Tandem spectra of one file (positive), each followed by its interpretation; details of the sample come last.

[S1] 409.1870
short, up to 8%: 144.0802 [C10H10N+],159.0912 [C10H11N2+]
medium, 8 to 33%: 146.0594 [C9H8NO+],189.0733,205.0965 [C11H13N2O2+]
tall, over 33%: 188.0699 [C11H10NO2+]
Interpretation: Ion formula C22H25N4O4+; adduct and structure open. Class: Indoles and derivatives. tR 55 s.
Possible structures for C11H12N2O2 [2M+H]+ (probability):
- Tryptophan, NC(Cc1c[nH]c2ccccc12)C(=O)O, p=30%
- other, p=70%

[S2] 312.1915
short, up to 8%: 72.0817,120.0805,149.0585,170.1358,215.1371,248.1281,276.1217
medium, 8 to 33%: 116.0704 [C5H10NO2+ loss of C10H16N2O2],197.1275 [C10H17N2O2+ loss of C5H9NO2],213.1234 [C10H17N2O3+ loss of C5H9NO]
tall, over 33%: 70.0657 [C4H8N+],169.1328 [C9H17N2O+ loss of C6H9NO3]
Interpretation: [M+H]+ of C15H25N3O4. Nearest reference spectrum Val-pro-pro, CC(C)C(N)C(=O)N1CCCC1C(=O)N1CCCC1C(=O)O; the fit is partial, so an isomer is as likely. Belongs to Organic Polymers / Polypeptides. tR 58 s.

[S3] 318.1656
short, up to 8%: 75.0561,85.0486,96.0431 [C5H6NO+],127.0849,150.0638,159.0872,170.0603,171.1122 [C8H15N2O2+ loss of C5H9NO4],172.0155,188.0714,201.1226 [C9H17N2O3+ loss of C4H7NO3],315.0862
medium, 8 to 33%: 102.0543 [C4H8NO2+],113.0713 [C5H9N2O+],116.0690,133.1053,144.1197,149.0574,169.0590,173.1269 [C8H17N2O2+ loss of C5H7NO4],189.1216 [C8H17N2O3+ loss of C5H7NO3]
tall, over 33%: 84.0447 [C4H6NO+],86.0964 [C5H12N+],132.1010 [C6H14NO2+ loss of C7H10N2O4],141.0649 [C6H9N2O2+ loss of C7H15NO4],143.1176 [C7H15N2O+ loss of C6H9NO5]
Interpretation: Likely formula C13H23N3O6 ([M+H]+, ion C13H24N3O6+). tR 58 s.
Possible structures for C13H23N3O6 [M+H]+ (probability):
- Glu-Gly-Leu, CC(C)CC(NC(=O)CNC(=O)C(N)CCC(=O)O)C(=O)O, p=17%
- Glu-Gly-Ile, CCC(C)C(NC(=O)CNC(=O)C(N)CCC(=O)O)C(=O)O, p=4%
- other, p=79%

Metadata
Sample origin: Homo sapiens
Mass spectrometer: maXis
Sample metadata: method: C18 RP-UHPLC, positive mode, Bruker maXis; clinical group: preterm infant; material: milk feed
Data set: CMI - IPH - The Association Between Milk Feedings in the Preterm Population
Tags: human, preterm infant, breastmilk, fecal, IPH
